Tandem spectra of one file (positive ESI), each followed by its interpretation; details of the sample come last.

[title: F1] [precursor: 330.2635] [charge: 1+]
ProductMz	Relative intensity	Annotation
79.055	53	C6H7+
81.070	89	C6H9+
83.050	24	C5H7O+
83.086	31	C6H11+
91.055	29	C7H7+
93.070	90	C7H9+
95.050	21	C6H7O+
95.086	67	C7H11+
97.065	23	C6H9O+
97.101	18	C7H13+
99.081	24	C6H11O+
105.070	29	C8H9+
107.086	47	C8H11+
109.101	38	C8H13+
111.081	14	C7H11O+
117.070	13	C9H9+
119.086	28	C9H11+
121.101	42	C9H13+
123.117	13	C9H15+
125.096	21	C8H13O+
131.086	14	C10H11+
133.101	46	C10H13+
135.117	44	C10H15+
139.112	83	C9H15O+
147.117	27	C11H15+
149.132	44	C11H17+
151.112	25	C10H15O+
159.117	27	C12H15+
161.132	22	C12H17+
163.111	13	C11H15O+
177.127	20	C12H17O+
193.122	18
195.138	68
241.195	12	C18H25+ (loss of H11NO4)
277.216	100	C18H29O2+ (loss of 2 H2O + NH3)
295.226	49	C18H31O3+ (loss of H2O + NH3)
$$$$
C18H36NO4+; most likely C18H32O4 as [M+NH4]+. No structure assigned. (p = 0.95). Eluted at 323 s.

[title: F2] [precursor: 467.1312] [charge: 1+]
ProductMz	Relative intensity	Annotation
97.861	1
194.935	1
201.052	3	C10H10NaO3+
216.075	2
229.047	10	C11H10NaO4+
231.027	1
245.042	1
257.043	1	C12H10NaO5+
260.065	5
261.073	11	C12H14NaO5+
262.922	5
272.065	2
279.279	1
313.069	2	C15H14NaO6+
330.911	2
359.089	1
379.151	16	C21H24NaO5+ (loss of C2O4)
385.177	2
391.115	20	C21H20NaO6+ (loss of C2H4O3)
403.078	3
423.141	27	C22H24NaO7+ (loss of CO2)
427.958	1
435.105	33	C22H20NaO8+ (loss of CH4O)
445.169	1
457.395	1
467.131	100	C23H24NaO9+ precursor
$$$$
C23H24NaO9+; most likely C23H24O9 as [M+Na]+. No structure assigned. (p = 0.97). Eluted at 325 s.

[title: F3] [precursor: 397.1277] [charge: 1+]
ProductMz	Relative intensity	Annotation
147.044	12	C9H7O2+
159.044	24	C10H7O2+
165.055	6	C9H9O3+
175.039	26	C10H7O3+
177.055	5	C10H9O3+
179.071	3
189.054	17	C11H9O3+
191.070	100	C11H11O3+
193.049	30	C10H9O4+
203.086	4
207.065	43	C11H11O4+
231.081	7	C17H11O+
233.096	4
237.091	3
242.057	6
249.092	5	C17H13O2+
259.075	12	C18H11O2+
261.092	4
277.086	14	C18H13O3+
287.070	8	C19H11O3+
289.085	5
291.101	47	C19H15O3+
292.109	4
293.117	3
297.076	7	C17H13O5+
305.080	13
315.067	3
319.096	76	C20H15O4+ (loss of C2H6O3)
321.111	5
333.075	8
337.107	30	C20H17O5+ (loss of C2H4O2)
347.091	17	C21H15O5+ (loss of CH6O2)
351.122	28	C21H19O5+ (loss of CH2O2)
365.102	28	C21H17O6+ (loss of CH4O)
379.119	5	C22H19O6+ (loss of H2O)
397.129	9	C22H21O7+ precursor
$$$$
Ion formula C22H21O7+; adduct and structure open. (p = 0.97). Eluted at 325 s.
Possible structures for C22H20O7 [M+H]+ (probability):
13% Preussomerin YT2, COC1CCC23Oc4cccc5c4C(Oc4ccc(O)c1c42)(O3)C(OC)CC5=O
3% COC(=O)C1=COC2OC3C(=Cc4ccc(C)c(OC)c4)C(=O)OC34C=CC1C24
84% none of these

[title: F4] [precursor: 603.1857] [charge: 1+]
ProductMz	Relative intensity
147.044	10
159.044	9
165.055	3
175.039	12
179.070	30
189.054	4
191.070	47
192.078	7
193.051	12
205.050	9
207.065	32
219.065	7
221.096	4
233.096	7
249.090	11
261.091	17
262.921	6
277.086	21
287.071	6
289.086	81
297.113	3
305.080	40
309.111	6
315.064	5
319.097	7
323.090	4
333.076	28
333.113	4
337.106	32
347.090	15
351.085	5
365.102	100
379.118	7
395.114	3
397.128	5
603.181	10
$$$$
Unknown. Eluted at 325 s.

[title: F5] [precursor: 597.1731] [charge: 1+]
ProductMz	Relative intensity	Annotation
78.911	2
80.100	2
111.946	2
199.037	3	C10H8NaO3+
203.068	5	C10H12NaO3+
231.063	8	C11H12NaO4+
273.963	2
388.091	27	C21H17NaO6+•
389.100	24	C21H18NaO6+
390.108	19	C21H19NaO6+•
392.089	3	C22H16O7+•
474.123	4
493.161	2	C29H26NaO6+
511.450	3
521.160	3	C32H25O7+ (loss of H5NaO3)
553.183	15	C31H30NaO8+ (loss of CO2)
565.150	11	C31H26NaO9+ (loss of CH4O)
569.176	4
579.163	6	C32H28NaO9+ (loss of H2O)
597.173	100	C32H30NaO10+ precursor
$$$$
Tentative composition C32H30NaO10+. Another ion of the same compound would help confirm this. (p = 0.68). Eluted at 326 s.

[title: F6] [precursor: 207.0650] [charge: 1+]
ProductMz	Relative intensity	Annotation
91.055	14	C7H7+
115.964	3
119.049	19	C8H7O+ (loss of C3H4O3)
129.034	3
131.049	2
147.044	100	C9H7O2+ (loss of C2H4O2)
151.075	3
161.060	3
165.055	50	C9H9O3+ (loss of C2H2O)
175.039	91	C10H7O3+ (loss of CH4O)
179.070	5	C10H11O3+ (loss of CO)
193.049	75	C10H9O4+ (loss of CH2)
207.065	46	C11H11O4+ precursor
$$$$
Ion formula C11H11O4+; adduct and structure open. (p = 1.00). Eluted at 328 s.

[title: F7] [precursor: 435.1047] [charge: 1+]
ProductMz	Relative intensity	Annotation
197.021	26	C10H6NaO3+
198.029	4
201.052	2
202.060	3
211.036	3
229.047	100	C11H10NaO4+
230.054	4
337.274	4
407.110	3
435.105	70	C22H20NaO8+ precursor
$$$$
Ion formula C22H20NaO8+; adduct and structure open. (p = 0.96). Eluted at 328 s.

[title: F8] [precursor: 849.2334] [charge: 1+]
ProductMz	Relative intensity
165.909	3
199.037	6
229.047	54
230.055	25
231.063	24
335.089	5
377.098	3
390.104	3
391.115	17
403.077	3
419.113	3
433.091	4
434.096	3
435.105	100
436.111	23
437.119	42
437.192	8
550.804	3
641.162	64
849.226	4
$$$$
Unknown. Eluted at 328 s.

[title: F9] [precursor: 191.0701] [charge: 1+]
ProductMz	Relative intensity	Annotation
79.055	4
91.055	3
95.050	4	C6H7O+ (loss of C5H4O2)
103.055	5	C8H7+ (loss of C3H4O3)
119.086	8	C9H11+ (loss of C2O3)
131.049	16	C9H7O+ (loss of C2H4O2)
132.057	3
135.081	3
149.060	3
159.044	100	C10H7O2+ (loss of CH4O)
191.070	97	C11H11O3+ precursor
$$$$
Ion formula C11H11O3+; adduct and structure open. (p = 1.00). Eluted at 329 s.

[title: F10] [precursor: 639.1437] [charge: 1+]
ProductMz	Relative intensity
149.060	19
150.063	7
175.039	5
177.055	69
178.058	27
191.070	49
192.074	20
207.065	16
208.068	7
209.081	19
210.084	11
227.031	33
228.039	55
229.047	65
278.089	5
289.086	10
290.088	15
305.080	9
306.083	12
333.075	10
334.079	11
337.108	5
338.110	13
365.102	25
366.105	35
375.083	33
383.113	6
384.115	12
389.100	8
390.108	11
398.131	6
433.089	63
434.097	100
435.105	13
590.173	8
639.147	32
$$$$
Unknown. Eluted at 329 s.

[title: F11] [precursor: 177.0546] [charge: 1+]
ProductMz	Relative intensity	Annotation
79.055	3
81.070	2
91.055	16	C7H7+ (loss of C3H2O3)
93.070	50	C7H9+ (loss of C3O3)
95.050	8	C6H7O+ (loss of C4H2O2)
103.054	3
105.070	8	C8H9+ (loss of C2O3)
117.070	3
121.065	30	C8H9O+ (loss of C2O2)
128.951	8
131.049	3
135.945	3
146.961	4
149.024	3
149.060	100	C9H9O2+ (loss of CO)
159.044	3
177.054	54	C10H9O3+ precursor
$$$$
Ion formula C10H9O3+; adduct and structure open. Class: Benzofurans. Possibly formed in the source. (p = 1.00). Eluted at 330 s.

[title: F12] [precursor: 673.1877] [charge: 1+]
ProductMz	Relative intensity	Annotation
81.070	2
85.029	2
91.040	2
95.086	2
97.029	3
109.101	1
229.047	72	C11H10NaO4+
230.055	3
231.026	10	C10H8NaO5+
239.238	3
240.241	3
243.063	3
245.042	13	C11H10NaO5+
247.059	3	C11H12NaO5+
255.063	3
259.057	24	C12H12NaO5+
260.065	17	C12H13NaO5+•
277.070	2
313.274	14
314.277	17
332.290	4
379.153	2
391.115	7	C21H20NaO6+
403.079	2
423.142	4	C22H24NaO7+
435.104	14
465.119	4	C25H21O9+
466.122	28
467.129	22	C32H19O4+
553.187	2
597.173	3	C32H30NaO10+ (loss of C2H4O3)
629.194	3
641.161	9
673.189	100	C34H34NaO13+ precursor
$$$$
C34H34NaO13+; most likely C34H34O13 as [M+Na]+. No structure assigned. (p = 0.95). Eluted at 332 s.

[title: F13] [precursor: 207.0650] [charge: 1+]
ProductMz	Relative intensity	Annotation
91.055	13	C7H7+
115.964	5
119.049	16	C8H7O+ (loss of C3H4O3)
147.044	100	C9H7O2+ (loss of C2H4O2)
151.075	3
165.055	54	C9H9O3+ (loss of C2H2O)
175.039	97	C10H7O3+ (loss of CH4O)
179.070	5	C10H11O3+ (loss of CO)
193.049	83	C10H9O4+ (loss of CH2)
207.065	51	C11H11O4+ precursor
$$$$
Ion formula C11H11O4+; adduct and structure open. (p = 1.00). Eluted at 334 s.

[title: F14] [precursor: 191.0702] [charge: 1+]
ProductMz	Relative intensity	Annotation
79.055	3
91.055	3
95.050	5	C6H7O+ (loss of C5H4O2)
103.055	4	C8H7+ (loss of C3H4O3)
119.086	8	C9H11+ (loss of C2O3)
131.049	15	C9H7O+ (loss of C2H4O2)
132.057	3
135.080	2
149.060	3
159.044	100	C10H7O2+ (loss of CH4O)
191.070	98	C11H11O3+ precursor
$$$$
Ion formula C11H11O3+; adduct and structure open. Possibly formed in the source. (p = 1.00). Eluted at 335 s.

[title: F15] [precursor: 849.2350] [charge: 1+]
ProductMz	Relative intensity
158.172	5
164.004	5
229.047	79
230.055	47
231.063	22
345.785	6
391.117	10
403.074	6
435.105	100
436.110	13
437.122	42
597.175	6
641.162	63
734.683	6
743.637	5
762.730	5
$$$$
No annotation. Eluted at 335 s.

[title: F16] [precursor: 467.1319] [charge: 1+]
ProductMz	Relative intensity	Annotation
81.022	2
118.978	2
194.936	10
216.078	3
216.910	3
229.047	8	C11H10NaO4+
259.058	5	C12H12NaO5+
260.065	10	C12H13NaO5+•
260.949	3
261.074	13	C12H14NaO5+
262.923	11
326.278	5
330.909	3
331.157	3
343.941	3
349.169	7
372.776	3
379.152	14	C21H24NaO5+ (loss of C2O4)
385.178	7
391.114	24
399.145	34	C22H23O7+ (loss of CHNaO2)
423.142	30	C22H24NaO7+ (loss of CO2)
435.104	32
467.132	100	C23H24NaO9+ precursor
$$$$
C23H24NaO9+; most likely C23H24O9 as [M+Na]+. No structure assigned. (p = 0.92). Eluted at 337 s.

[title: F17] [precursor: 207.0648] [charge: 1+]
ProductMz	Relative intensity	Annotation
91.055	12	C7H7+
115.964	3
119.049	16	C8H7O+ (loss of C3H4O3)
129.033	2
147.044	100	C9H7O2+ (loss of C2H4O2)
151.075	2
165.055	50	C9H9O3+ (loss of C2H2O)
175.039	99	C10H7O3+ (loss of CH4O)
179.070	5	C10H11O3+ (loss of CO)
193.049	81	C10H9O4+ (loss of CH2)
207.065	55	C11H11O4+ precursor
$$$$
Ion formula C11H11O4+; adduct and structure open. (p = 1.00). Eluted at 339 s.

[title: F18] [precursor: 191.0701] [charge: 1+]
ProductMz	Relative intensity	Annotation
79.055	4	C6H7+
91.055	2	C7H7+
95.050	5	C6H7O+ (loss of C5H4O2)
103.055	5	C8H7+ (loss of C3H4O3)
119.086	8	C9H11+ (loss of C2O3)
131.049	16	C9H7O+ (loss of C2H4O2)
132.057	4
135.081	2	C9H11O+ (loss of C2O2)
149.060	3	C9H9O2+ (loss of C2H2O)
159.044	98	C10H7O2+ (loss of CH4O)
191.070	100	C11H11O3+ precursor
$$$$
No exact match. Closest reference: Sinapyl alcohol, COc1cc(C=CCO)cc(OC)c1O ([M+H-H2O]+ 193.0859), shifted by -2.0157 (-H2). (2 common, 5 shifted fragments) Ion formula C11H11O3+. The formula is firmer than the structure. Eluted at 340 s.

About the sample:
Organism: Stachytarpheta cayennensis
MS platform: Q Exactive
Material: plant
Extract: methanol-water (4:1)
Method: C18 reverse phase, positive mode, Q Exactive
Latitude and longitude as deposited: 21.63 N, 158.04 W
Data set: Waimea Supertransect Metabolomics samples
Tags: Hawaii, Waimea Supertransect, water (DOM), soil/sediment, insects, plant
